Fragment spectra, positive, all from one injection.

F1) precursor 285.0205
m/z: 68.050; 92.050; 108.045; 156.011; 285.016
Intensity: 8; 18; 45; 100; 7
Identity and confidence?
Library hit: Sulfachloropyridazine; C10H9ClN4O2S; [M+H]+; Nc1ccc(S(=O)(=O)Nc2ccc(Cl)nn2)cc1. Retention 2.3 min.
Peak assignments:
m/z 156.011 C6H6NO2S+ (*S(=O)(=O)c1ccc(N)cc1)
m/z 108.045 C6H6NO+
m/z 92.050 C6H6N+ (*c1ccc(N)cc1)
m/z 68.050 C4H6N+

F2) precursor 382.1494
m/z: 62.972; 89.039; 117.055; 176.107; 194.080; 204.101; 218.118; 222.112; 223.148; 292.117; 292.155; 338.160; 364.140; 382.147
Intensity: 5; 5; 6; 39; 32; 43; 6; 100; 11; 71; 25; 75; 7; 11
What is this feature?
Composition C18H24NO8+; not identified further. (p = 0.90). Retention 2.3 min.
Peak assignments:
m/z 382.147 precursor
m/z 364.140 C18H22NO7+ loss of H2O
m/z 338.160 C17H24NO6+ loss of CO2
m/z 292.155 C16H22NO4+ loss of C2H2O4
m/z 292.117 C15H18NO5+ loss of C3H6O3
m/z 223.148 C17H19+
m/z 222.112 C12H16NO3+
m/z 218.118 C13H16NO2+
m/z 204.101 C12H14NO2+
m/z 194.080 C10H12NO3+
m/z 176.107 C11H14NO+
m/z 117.055 C5H9O3+
m/z 89.039 C7H5+

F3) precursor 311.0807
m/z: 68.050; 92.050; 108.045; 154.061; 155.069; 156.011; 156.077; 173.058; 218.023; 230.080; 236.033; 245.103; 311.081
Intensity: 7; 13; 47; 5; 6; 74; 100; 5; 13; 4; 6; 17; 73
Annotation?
[M+H]+ of Sulfadimethoxine (C12H14N4O4S); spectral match. Nc1ccc(S(=O)(=O)Nc2cc(OC)nc(OC)n2)cc1 Could also be Sulfadoxine (COc1ncnc(NS(=O)(=O)c2ccc(N)cc2)c1OC). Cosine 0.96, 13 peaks. Retention 3.1 min.
Peak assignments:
m/z 311.081 precursor
m/z 245.103 C12H13N4O2+ loss of H2O2S
m/z 218.023 C6H8N3O4S+ loss of C6H7N
m/z 156.077 C6H10N3O2+
m/z 156.011 C6H6NO2S+
m/z 154.061 C6H8N3O2+
m/z 108.045 C6H6NO+
m/z 92.050 C6H6N+

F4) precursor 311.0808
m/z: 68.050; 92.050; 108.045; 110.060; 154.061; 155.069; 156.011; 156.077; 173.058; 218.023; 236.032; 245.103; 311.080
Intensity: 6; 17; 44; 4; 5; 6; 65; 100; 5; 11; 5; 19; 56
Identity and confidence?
Level 2: Sulfadimethoxine | C12H14N4O4S | [M+H]+ | COc1cc(NS(=O)(=O)c2ccc(N)cc2)nc(OC)n1 The isomer Sulfadoxine (COc1ncnc(NS(=O)(=O)c2ccc(N)cc2)c1OC) fits about as well. Retention 2.9 min.
Peak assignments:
m/z 311.080 precursor
m/z 245.103 C12H13N4O2+ loss of H2O2S
m/z 218.023 C6H8N3O4S+ loss of C6H7N
m/z 156.077 C6H10N3O2+
m/z 156.011 C6H6NO2S+
m/z 154.061 C6H8N3O2+
m/z 110.060 C6H8NO+
m/z 108.045 C6H6NO+
m/z 92.050 C6H6N+
m/z 68.050 C4H6N+

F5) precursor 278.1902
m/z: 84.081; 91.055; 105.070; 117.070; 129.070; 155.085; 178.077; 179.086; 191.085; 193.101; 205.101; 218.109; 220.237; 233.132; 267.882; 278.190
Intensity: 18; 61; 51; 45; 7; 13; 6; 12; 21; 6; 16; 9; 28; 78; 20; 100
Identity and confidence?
[M+H]+, C20H23N, CN(C)CCC=C1c2ccccc2CCc2ccccc21, Amitriptyline [level 2]. Class: Benzenoids / Dibenzocycloheptenes. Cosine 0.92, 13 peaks. Retention 2.3 min.
Peak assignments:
m/z 278.190 precursor
m/z 233.132 C18H17+ loss of C2H7N
m/z 218.109 C17H14+•
m/z 205.101 C16H13+ (*C=C1c2ccccc2CCc2ccccc21)
m/z 193.101 C15H13+ loss of C5H11N
m/z 191.085 C15H11+ loss of C5H13N
m/z 179.086 C14H11+ loss of C6H13N
m/z 155.085 C12H11+
m/z 129.070 C10H9+
m/z 117.070 C9H9+
m/z 105.070 C8H9+
m/z 91.055 C7H7+ benzyl/tropylium
m/z 84.081 C5H10N+

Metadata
Acquired on: Q Exactive HF
Run details: run type: pooled QC
Dataset: Pseudomonas donghuensis - fungistatic metabolite - Kinetic profile
Repository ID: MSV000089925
